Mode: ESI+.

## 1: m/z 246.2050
69.0696	4	C5H9+
81.0695	9	C6H9+
83.0850	8	C6H11+
95.0850	20	C7H11+
109.1005	7	C8H13+
121.1004	5	C9H13+
151.1473	15	C11H19+ (C2H9NO3 lost)
161.1315	8	C12H17+ (CH11NO3 lost)
215.1630	100	C12H23O3+ (CH5N lost)
229.1786	8	C13H25O3+ (NH3 lost)
-> Composition C13H28NO3+; not identified further. RT 9.2 min.

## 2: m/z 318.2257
107.0851	5	C8H11+
167.1421	23	C11H19O+
201.1261	6	C14H17O+
209.1517	9	C13H21O2+
219.1372	7	C14H19O2+ (C2H13NO3 lost)
237.1476	34	C14H21O3+ (C2H11NO2 lost)
255.1575	100	C14H23O4+ (C2H9NO lost)
269.1732	26	C15H25O4+ (CH7NO lost)
-> Likely formula C16H28O5 ([M+NH4]+, ion C16H32NO5+). RT 9.3 min.
Structure candidates for C16H28O5 [M+NH4]+, most likely first: dimethyl 3-oxotetradecanedioate, COC(=O)CCCCCCCCCCC(=O)CC(=O)OC: 23%; not listed: 77%

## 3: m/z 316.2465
81.0694	19	C6H9+
95.0850	29	C7H11+
109.1006	30	C8H13+
111.0798	43	C7H11O+
121.1005	19	C9H13+
123.1160	17	C9H15+
125.0955	22	C8H13O+
203.1265	16	C10H19O4+
203.1784	100	C15H23+
221.1887	63	C15H25O+ (C2H9NO3 lost)
235.1313	18
249.1833	35	C16H25O2+ (CH9NO2 lost)
253.1418	30
267.1938	60	C16H27O3+ (CH7NO lost)
-> Composition C17H34NO4+; not identified further. RT 9.3 min.

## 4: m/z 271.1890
81.0694	8	C6H9+
95.0850	12	C7H11+
109.1006	9	C8H13+
119.0849	12	C9H11+
133.1005	9	C10H13+
161.1315	10	C12H17+
175.1472	34	C13H19+ (C2H8O4 lost)
193.1577	45	C13H21O+ (C2H6O3 lost)
197.1525	10	C12H21O2+ (C3H6O2 lost)
203.1420	21	C14H19O+ (CH8O3 lost)
221.1523	100	C14H21O2+ (CH6O2 lost)
239.1628	31	C14H23O3+ (CH4O lost)
253.1783	31	C15H25O3+ (H2O lost)
257.1733	15	C14H25O4+ (CH2 lost)
-> Composition C15H27O4+; not identified further. RT 9.3 min.

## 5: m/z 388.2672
81.0695	8	C6H9+
95.0850	13	C7H11+
109.1006	10	C8H13+
111.0435	15	C6H7O2+
121.1004	22	C9H13+
167.1058	13	C10H15O2+
201.1629	11	C15H21+
225.1625	14	C17H21+
243.1730	22	C17H23O+
261.1835	100	C17H25O2+
275.1991	27	C18H27O2+
289.1779	13	C18H25O3+ (C2H13NO3 lost)
307.1887	70	C18H27O4+ (C2H11NO2 lost)
339.2147	21	C19H31O5+ (CH7NO lost)
-> Likely formula C20H34O6 ([M+NH4]+, ion C20H38NO6+). RT 9.3 min.

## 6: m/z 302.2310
57.0699	6	C4H9+
81.0695	5	C6H9+
85.0643	19	C5H9O+
95.0849	5	C7H11+
113.0590	6	C6H9O2+
137.0955	6	C9H13O+
151.1109	7	C10H15O+
153.1263	5	C10H17O+
189.1628	6	C14H21+
207.1733	10	C14H23O+ (C2H9NO3 lost)
225.1835	34	C14H25O2+ (C2H7NO2 lost)
235.1679	15	C15H23O2+ (CH9NO2 lost)
253.1783	100	C15H25O3+ (CH7NO lost)
267.1941	7	C16H27O3+ (H2O + NH3 lost)
-> Composition C16H32NO4+; not identified further. RT 9.3 min.

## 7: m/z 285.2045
81.0694	17	C6H9+
83.0850	15	C6H11+
85.0643	31	C5H9O+
95.0849	25	C7H11+
109.1006	15	C8H13+
133.1004	17	C10H13+
137.0954	31	C9H13O+
175.1471	26	C13H19+
193.1576	16	C13H21O+ (C3H8O3 lost)
207.1732	17	C14H23O+ (C2H6O3 lost)
221.1523	31	C14H21O2+ (C2H8O2 lost)
225.1832	19	C14H25O2+ (C2H4O2 lost)
235.1678	51	C15H23O2+ (CH6O2 lost)
253.1783	100	C15H25O3+ (CH4O lost)
-> Likely formula C16H28O4 ([M+H]+, ion C16H29O4+). RT 9.3 min.

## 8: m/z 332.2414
57.0699	9	C4H9+
69.0695	10	C5H9+
83.0850	24	C6H11+
93.0694	9	C7H9+
95.0850	22	C7H11+
107.0849	19	C8H11+
109.1006	23	C8H13+
121.1004	25	C9H13+
123.1161	11	C9H15+
125.0954	9	C8H13O+
135.1161	100	C10H15+
191.1783	40	C14H23+
209.1890	12	C14H25O+
237.1834	11	C15H25O2+ (C2H9NO3 lost)
-> Composition C17H34NO5+; not identified further. RT 9.3 min.

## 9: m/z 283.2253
69.0695	27	C5H9+
81.0694	51	C6H9+
83.0850	28	C6H11+
93.0694	26	C7H9+
95.0850	62	C7H11+
107.0849	32	C8H11+
109.1006	45	C8H13+
121.1004	33	C9H13+
135.1161	37	C10H15+
149.1317	26	C11H17+
233.1884	25	C16H25O+ (CH6O2 lost)
251.1626	26
251.1989	100	C16H27O2+ (CH4O lost)
283.2249	27	C17H31O3+ (precursor)
-> Composition C17H31O3+; not identified further. RT 9.3 min.

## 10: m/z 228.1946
55.0542	13	C4H7+
67.0539	23	C5H7+
69.0696	18	C5H9+
81.0694	39	C6H9+
83.0850	38	C6H11+
95.0849	100	C7H11+
97.1006	30	C7H13+
109.1006	62	C8H13+
119.0848	15	C9H11+
133.1004	19	C10H13+ (C3H13NO2 lost)
151.1472	22	C11H19+ (C2H7NO2 lost)
175.1471	54	C13H19+ (2 H2O + NH3 lost)
193.1576	27	C13H21O+ (H2O + NH3 lost)
215.1628	19
-> Composition C13H26NO2+; not identified further. RT 9.3 min.

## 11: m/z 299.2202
69.0695	11	C5H9+
81.0694	19	C6H9+
83.0850	11	C6H11+
95.0849	21	C7H11+
107.0849	13	C8H11+
109.1006	14	C8H13+
121.1004	14	C9H13+
133.1004	14	C10H13+
147.1160	15	C11H15+
203.1786	12	C15H23+ (C2H8O4 lost)
235.1678	14	C15H23O2+ (C2H8O2 lost)
239.1992	18	C15H27O2+ (C2H4O2 lost)
249.1836	16	C16H25O2+ (CH6O2 lost)
267.1940	100	C16H27O3+ (CH4O lost)
-> Composition C17H31O4+; not identified further. RT 9.3 min.

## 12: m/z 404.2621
81.0694	100	C6H9+
95.0850	50	C7H11+
101.0592	77	C5H9O2+
107.0850	50	C8H11+
109.1005	79	C8H13+
121.1004	71	C9H13+
127.0746	66	C7H11O2+
129.0902	57	C7H13O2+
133.1004	65	C10H13+
135.1160	55	C10H15+
167.1055	58	C10H15O2+
241.1779	52	C14H25O3+
277.1786	50	C17H25O3+
323.1830	68	C18H27O5+ (C2H11NO2 lost)
-> Likely formula C20H34O7 ([M+NH4]+, ion C20H38NO7+). RT 9.3 min.

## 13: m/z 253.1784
57.0698	20	C4H9+
95.0850	19	C7H11+
119.0849	36	C9H11+
133.1004	18	C10H13+
137.0953	20	C9H13O+
141.0538	43
165.0900	27	C10H13O2+ (C5H12O lost)
175.1471	76	C13H19+ (C2H6O3 lost)
179.1056	20	C11H15O2+ (C4H10O lost)
193.1577	16	C13H21O+ (C2H4O2 lost)
197.1161	100	C11H17O3+ (C4H8 lost)
203.1420	21	C14H19O+ (CH6O2 lost)
221.1522	94	C14H21O2+ (CH4O lost)
253.1785	30	C15H25O3+ (precursor)
-> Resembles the [M+H]+ spectrum of Methyl jasmonate (CCC=CCC1C(=O)CCC1CC(=O)OC, m/z 225.1485); the precursor differs by +C2H4. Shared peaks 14, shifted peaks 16. Likely C15H24O3, observed as [M+H]+. The formula is firmer than the structure. Possibly an in-source product of scan 7. RT 9.3 min.

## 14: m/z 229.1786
57.0335	67	C3H5O+
81.0694	21	C6H9+
85.0642	9	C5H9O+
95.0850	61	C7H11+
97.1006	20	C7H13+
107.0849	23	C8H11+
109.1006	24	C8H13+
119.0848	12	C9H11+
151.1472	34	C11H19+ (C2H6O3 lost)
161.1315	45	C12H17+ (CH8O3 lost)
169.1577	15	C11H21O+ (C2H4O2 lost)
179.1420	11	C12H19O+ (CH6O2 lost)
197.1525	8	C12H21O2+ (CH4O lost)
215.1629	100	C12H23O3+ (CH2 lost)
-> Composition C13H25O3+; not identified further. Likely class: Fatty Acyls. RT 9.3 min.

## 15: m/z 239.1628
67.0539	19	C5H7+
81.0694	33	C6H9+
83.0850	20	C6H11+
93.0693	25	C7H9+
95.0849	42	C7H11+
109.1006	25	C8H13+
119.0848	48	C9H11+
123.0797	19	C8H11O+
133.1004	39	C10H13+
137.0954	49	C9H13O+
161.1315	100	C12H17+ (C2H6O3 lost)
175.1472	44	C13H19+ (CH2O2 + H2O lost)
189.1263	29	C13H17O+ (CH6O2 lost)
207.1368	26	C13H19O2+ (CH4O lost)
-> Composition C14H23O3+; not identified further. RT 9.3 min.

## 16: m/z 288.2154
88.0751	11
95.0849	5	C7H11+
106.0857	21
119.0848	8	C9H11+
137.0953	6	C9H13O+
143.0695	5	C7H11O3+
175.1471	23	C13H19+
193.1576	20	C13H21O+ (C2H9NO3 lost)
203.1419	7	C14H19O+ (CH11NO3 lost)
221.1523	22	C14H21O2+ (CH9NO2 lost)
239.1628	7	C14H23O3+ (CH7NO lost)
253.1785	8	C15H25O3+ (H2O + NH3 lost)
257.1732	100	C14H25O4+ (CH5N lost)
271.1891	6	C15H27O4+ (NH3 lost)
-> Composition C15H30NO4+; not identified further. RT 9.3 min.

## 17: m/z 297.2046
81.0694	77	C6H9+
83.0850	41	C6H11+
93.0693	40	C7H9+
95.0850	95	C7H11+
107.0849	44	C8H11+
109.0642	45	C7H9O+
109.1005	70	C8H13+
121.1004	41	C9H13+
123.0796	51	C8H11O+
127.0746	92	C7H11O2+
133.1004	41	C10H13+
135.1160	43	C10H15+
247.1677	53	C16H23O2+ (CH6O2 lost)
265.1782	100	C16H25O3+ (CH4O lost)
-> Composition C17H29O4+; not identified further. RT 9.3 min.

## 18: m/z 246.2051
57.0335	16	C3H5O+
71.0488	6	C4H7O+
81.0694	8	C6H9+
95.0849	19	C7H11+
97.1006	5	C7H13+
107.0848	6	C8H11+
109.1007	7	C8H13+
151.1472	14	C11H19+ (C2H9NO3 lost)
161.1316	17	C12H17+ (CH11NO3 lost)
169.1577	8	C11H21O+ (C2H7NO2 lost)
179.1416	6	C12H19O+ (CH9NO2 lost)
197.1524	9	C12H21O2+ (CH7NO lost)
215.1630	100	C12H23O3+ (CH5N lost)
229.1782	10	C13H25O3+ (NH3 lost)
-> Composition C13H28NO3+; not identified further. RT 9.3 min.

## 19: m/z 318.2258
81.0693	16	C6H9+
95.0851	17	C7H11+
99.0434	16	C5H7O2+
139.0746	15	C8H11O2+
159.1160	17	C12H15+
173.1314	19	C13H17+
181.1576	29	C12H21O+
191.1417	27	C13H19O+
201.1263	21	C14H17O+
209.1522	54	C13H21O2+
219.1367	65	C14H19O2+ (C2H13NO3 lost)
237.1470	75	C14H21O3+ (C2H11NO2 lost)
255.1574	100	C14H23O4+ (C2H9NO lost)
269.1733	67	C15H25O4+ (CH7NO lost)
-> Likely formula C16H28O5 ([M+NH4]+, ion C16H32NO5+). RT 9.3 min.

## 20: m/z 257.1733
81.0694	13	C6H9+
83.0850	13	C6H11+
93.0694	14	C7H9+
95.0849	21	C7H11+
109.1005	18	C8H13+
119.0848	25	C9H11+
123.0797	13	C8H11O+
133.1004	12	C10H13+
137.0953	18	C9H13O+
175.1471	59	C13H19+ (CH6O4 lost)
193.1577	32	C13H21O+ (CH2O2 + H2O lost)
203.1420	19	C14H19O+ (3 H2O lost)
221.1523	27	C14H21O2+ (2 H2O lost)
257.1729	100	C14H25O4+ (precursor)
-> Composition C14H25O4+; not identified further. RT 9.4 min.

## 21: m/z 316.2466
57.0699	52	C4H9+
81.0694	26	C6H9+
85.0643	43	C5H9O+
95.0850	25	C7H11+
106.0857	33
109.1006	23	C8H13+
165.1266	28	C11H17O+
169.1035	80
186.1300	25
203.1783	45	C15H23+
215.1088	92
232.1352	47
249.1835	30	C16H25O2+ (CH9NO2 lost)
267.1938	100	C16H27O3+ (CH7NO lost)
-> Composition C17H34NO4+; not identified further. RT 9.4 min.

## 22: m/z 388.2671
95.0849	16	C7H11+
121.1006	14	C9H13+
125.0955	15	C8H13O+
203.1261	21	C10H19O4+
243.1744	13
261.1832	41	C17H25O2+
271.1670	13	C18H23O2+
275.1989	14	C18H27O2+
289.1779	100	C18H25O3+ (C2H13NO3 lost)
293.2095	35	C18H29O3+ (C2H9NO3 lost)
303.1923	15
307.1893	27	C18H27O4+ (C2H11NO2 lost)
321.2043	86	C19H29O4+ (CH9NO2 lost)
339.2155	20	C19H31O5+ (CH7NO lost)
-> Likely formula C20H34O6 ([M+NH4]+, ion C20H38NO6+). RT 9.4 min.

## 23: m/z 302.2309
71.0852	22	C5H11+
95.0849	14	C7H11+
97.1006	22	C7H13+
99.0798	55	C6H11O+
101.0227	33	C4H5O3+
115.0383	15	C5H7O3+
119.0847	14	C9H11+
137.0954	26	C9H13O+
189.1626	25	C14H21+
207.1731	73	C14H23O+ (C2H9NO3 lost)
217.1573	13	C15H21O+ (CH11NO3 lost)
235.1678	100	C15H23O2+ (CH9NO2 lost)
253.1782	61	C15H25O3+ (CH7NO lost)
267.1940	27	C16H27O3+ (H2O + NH3 lost)
-> Composition C16H32NO4+; not identified further. RT 9.4 min.

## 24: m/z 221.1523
81.0694	19	C6H9+
93.0693	61	C7H9+
95.0849	22	C7H11+
107.0849	23	C8H11+
119.0847	40	C9H11+
121.1004	22	C9H13+
123.0797	21	C8H11O+ (C6H10O lost)
137.0953	23	C9H13O+ (C5H8O lost)
161.1315	25	C12H17+ (C2H4O2 lost)
175.1471	38	C13H19+ (CH2O2 lost)
185.1315	30	C14H17+ (2 H2O lost)
193.1575	22	C13H21O+ (CO lost)
203.1419	46	C14H19O+ (H2O lost)
221.1520	100	C14H21O2+ (precursor)
-> Composition C14H21O2+; not identified further. RT 9.4 min.

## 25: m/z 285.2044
71.0852	27	C5H11+
93.0693	20	C7H9+
95.0849	24	C7H11+
99.0798	56	C6H11O+
109.1005	17	C8H13+
119.0848	22	C9H11+
137.0954	25	C9H13O+
175.1471	17	C13H19+
189.1626	46	C14H21+ (C2H8O4 lost)
207.1732	83	C14H23O+ (C2H6O3 lost)
221.1524	22	C14H21O2+ (C2H8O2 lost)
235.1677	100	C15H23O2+ (CH6O2 lost)
253.1784	39	C15H25O3+ (CH4O lost)
267.1953	17
-> Likely formula C16H28O4 ([M+H]+, ion C16H29O4+). RT 9.4 min.

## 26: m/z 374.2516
95.0485	6	C6H7O+
119.0848	6	C9H11+
137.0954	8	C9H13O+
201.1107	10	C10H17O4+
233.1521	15
247.1680	10	C16H23O2+
251.1624	6
265.1783	33	C16H25O3+
275.1626	100	C17H23O3+ (C2H13NO3 lost)
293.1734	17	C17H25O4+ (C2H11NO2 lost)
307.1889	58	C18H27O4+ (CH9NO2 lost)
325.2005	10
339.2167	6
343.2093	6	C18H31O6+ (CH5N lost)
-> Likely formula C19H32O6 ([M+NH4]+, ion C19H36NO6+). RT 9.4 min.

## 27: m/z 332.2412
81.0694	16	C6H9+
95.0850	18	C7H11+
109.1006	16	C8H13+
121.1005	14	C9H13+
139.0746	23	C8H11O2+
187.1471	54	C14H19+
189.1626	8	C14H21+
205.1576	59	C14H21O+
207.1732	7	C14H23O+
233.1521	9	C15H21O2+ (C2H13NO3 lost)
237.1835	100	C15H25O2+ (C2H9NO3 lost)
251.1627	16	C15H23O3+ (C2H11NO2 lost)
265.1784	7	C16H25O3+ (CH9NO2 lost)
283.1889	16	C16H27O4+ (CH7NO lost)
-> Composition C17H34NO5+; not identified further. RT 9.4 min.

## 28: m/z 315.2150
67.0540	18	C5H7+
81.0694	48	C6H9+
83.0850	16	C6H11+
95.0849	49	C7H11+
107.0849	15	C8H11+
109.1005	37	C8H13+
121.1004	31	C9H13+
123.1161	13	C9H15+
139.0746	47	C8H11O2+
187.1470	100	C14H19+
205.1575	88	C14H21O+
237.1834	71	C15H25O2+ (C2H6O3 lost)
251.1625	16	C15H23O3+ (C2H8O2 lost)
265.2146	14
-> Likely formula C17H30O5 ([M+H]+, ion C17H31O5+). RT 9.4 min.

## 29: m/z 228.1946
57.0699	17	C4H9+
67.0540	19	C5H7+
69.0695	13	C5H9+
81.0694	45	C6H9+
83.0850	23	C6H11+
85.0643	28	C5H9O+
95.0849	100	C7H11+
97.1006	15	C7H13+
109.1006	42	C8H13+
133.1005	10	C10H13+ (C3H13NO2 lost)
151.1473	37	C11H19+ (C2H7NO2 lost)
175.1472	30	C13H19+ (2 H2O + NH3 lost)
179.1420	11	C12H19O+ (CH7NO lost)
193.1576	15	C13H21O+ (H2O + NH3 lost)
-> Composition C13H26NO2+; not identified further. RT 9.4 min.

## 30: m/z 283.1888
81.0694	44	C6H9+
83.0850	28	C6H11+
95.0849	57	C7H11+
107.0849	25	C8H11+
109.1006	42	C8H13+
111.0798	25	C7H11O+
121.1004	35	C9H13+
125.0590	29	C7H9O2+
139.0746	100	C8H11O2+
187.1470	56	C14H19+ (C2H8O4 lost)
205.1576	50	C14H21O+ (C2H6O3 lost)
233.1523	31	C15H21O2+ (CH6O2 lost)
251.1625	46	C15H23O3+ (CH4O lost)
265.1783	26	C16H25O3+ (H2O lost)
-> Composition C16H27O4+; not identified further. RT 9.4 min.

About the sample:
Source given for the study: environmental samples
Method: laboratory 30
Material: algae extract 15% in marine DOM
Extract: PPL solid-phase extraction
Title: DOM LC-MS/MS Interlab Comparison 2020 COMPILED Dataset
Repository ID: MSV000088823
